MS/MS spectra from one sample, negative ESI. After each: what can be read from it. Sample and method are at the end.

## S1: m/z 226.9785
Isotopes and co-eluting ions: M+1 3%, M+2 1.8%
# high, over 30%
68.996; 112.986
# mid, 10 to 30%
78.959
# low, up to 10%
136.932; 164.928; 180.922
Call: Ion formula C4HF6O4-; adduct and structure open. Likely class: Carboxylic acids and derivatives. (p = 0.98). It comes off at 1.0 min. Collision energy 60.
Assigned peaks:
112.986 C2F3O2- (C2HF3O2 lost)
68.996 CF3- (C3HF3O4 lost)

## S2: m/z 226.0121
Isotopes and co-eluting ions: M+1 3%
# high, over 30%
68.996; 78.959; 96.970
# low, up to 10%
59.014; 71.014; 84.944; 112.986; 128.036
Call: C5H9NO7P-; most likely C5H10NO7P as [M-H]-. No structure assigned. Likely class: Carboxylic acids and derivatives. (p = 0.95). It comes off at 0.9 min. Collision energy 60.
Chance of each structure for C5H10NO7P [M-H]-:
gamma-Glutamyl phosphate, NC(CCC(=O)OP(=O)(O)O)C(=O)O, p=0.29
not listed, p=0.71
Assigned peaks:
128.036 C5H6NO3- (H3PO4 lost)
96.970 H2O4P- (C5H7NO3 lost)
78.959 O3P- (C5H9NO4 lost)
59.014 C2H3O2- (C3H6NO5P lost)

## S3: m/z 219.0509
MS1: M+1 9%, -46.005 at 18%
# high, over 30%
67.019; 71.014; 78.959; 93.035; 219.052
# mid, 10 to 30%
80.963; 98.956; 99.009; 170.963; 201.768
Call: Ion formula C8H11O7-; adduct and structure open. (p = 0.96). It comes off at 0.9 min. Collision energy 60.
Assigned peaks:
219.052 precursor
99.009 C4H3O3- (C4H8O4 lost)
93.035 C6H5O- (C2H6O6 lost)
71.014 C3H3O2- (C5H8O5 lost)
67.019 C4H3O- (C4H8O6 lost)

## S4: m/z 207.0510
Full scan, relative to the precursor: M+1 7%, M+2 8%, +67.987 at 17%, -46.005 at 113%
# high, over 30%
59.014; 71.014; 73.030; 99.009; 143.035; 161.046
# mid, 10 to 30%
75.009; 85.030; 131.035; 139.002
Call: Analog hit: Ribono-1,4-lactone | O=C1OC(CO)C(O)C1O | [M+HCOO]- | delta +14.0157 | +CH2. So [M+HCOO]- of C6H10O5. The scaffold is a hypothesis. It comes off at 0.8 min. Collision energy 60.
Assigned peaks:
161.046 C6H9O5- (CH2O2 lost)
143.035 C6H7O4- (CH2O2 + H2O lost)
99.009 C4H3O3- (C3H8O4 lost)
85.030 C4H5O2- (C3H6O5 lost)
75.009 C2H3O3- (C5H8O4 lost)
73.030 C3H5O2- (C4H6O5 lost)
71.014 C3H3O2- (C4H8O5 lost)
59.014 C2H3O2- (C5H8O5 lost)

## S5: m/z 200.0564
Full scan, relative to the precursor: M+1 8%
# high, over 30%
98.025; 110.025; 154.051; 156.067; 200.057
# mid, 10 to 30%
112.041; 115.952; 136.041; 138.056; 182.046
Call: Ion formula C8H10NO5-; adduct and structure open. (p = 0.99). It comes off at 0.9 min. Collision energy 60.
Assigned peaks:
200.057 precursor
182.046 C8H8NO4- (H2O lost)
156.067 C7H10NO3- (CO2 lost)
154.051 C7H8NO3- (CH2O2 lost)
138.056 C7H8NO2- (CH2O3 lost)
136.041 C7H6NO2- (CH2O2 + H2O lost)
112.041 C5H6NO2- (C3H4O3 lost)
110.025 C5H4NO2- (C3H6O3 lost)
98.025 C4H4NO2- (C4H6O3 lost)

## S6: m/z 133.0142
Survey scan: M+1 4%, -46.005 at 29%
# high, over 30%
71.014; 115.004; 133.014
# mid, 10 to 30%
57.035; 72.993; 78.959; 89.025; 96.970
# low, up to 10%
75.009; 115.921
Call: Ion formula C4H5O5-; adduct and structure open. (p = 1.00). It comes off at 0.9 min. Collision energy 60.
Assigned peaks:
133.014 precursor
115.004 C4H3O4- (H2O lost)
89.025 C3H5O3- (CO2 lost)
75.009 C2H3O3- (C2H2O2 lost)
72.993 C2HO3- (C2H4O2 lost)
71.014 C3H3O2- (CH2O3 lost)

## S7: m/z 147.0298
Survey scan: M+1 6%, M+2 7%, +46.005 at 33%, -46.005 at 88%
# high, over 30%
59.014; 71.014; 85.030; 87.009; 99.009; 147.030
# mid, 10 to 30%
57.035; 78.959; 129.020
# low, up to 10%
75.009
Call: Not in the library, but it fragments like 1,6-anhydro-b-glucose (OC1C2COC(O2)C(O)C1O) offset by -14.0157 = -CH2. Ion C5H7O5-, neutral C5H8O5. The scaffold is a hypothesis. It comes off at 0.9 min. Collision energy 60.
Assigned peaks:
147.030 precursor
129.020 C5H5O4- (H2O lost)
99.009 C4H3O3- (CH4O2 lost)
87.009 C3H3O3- (C2H4O2 lost)
85.030 C4H5O2- (CH2O3 lost)
75.009 C2H3O3- (C3H4O2 lost)
71.014 C3H3O2- (C2H4O3 lost)
59.014 C2H3O2- (C3H4O3 lost)
57.035 C3H5O- (C2H2O4 lost)

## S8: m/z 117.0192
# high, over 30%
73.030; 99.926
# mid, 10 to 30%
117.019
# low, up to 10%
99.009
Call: Ion formula C4H5O4-; adduct and structure open. (p = 1.00). It comes off at 0.8 min. Collision energy 60.
Assigned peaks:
117.019 precursor
99.009 C4H3O3- (H2O lost)
73.030 C3H5O2- (CO2 lost)

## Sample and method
Mass spectrometer: Thermo Q Exactive Orbitrap
Run type: pooled QC
Method: negative mode
Run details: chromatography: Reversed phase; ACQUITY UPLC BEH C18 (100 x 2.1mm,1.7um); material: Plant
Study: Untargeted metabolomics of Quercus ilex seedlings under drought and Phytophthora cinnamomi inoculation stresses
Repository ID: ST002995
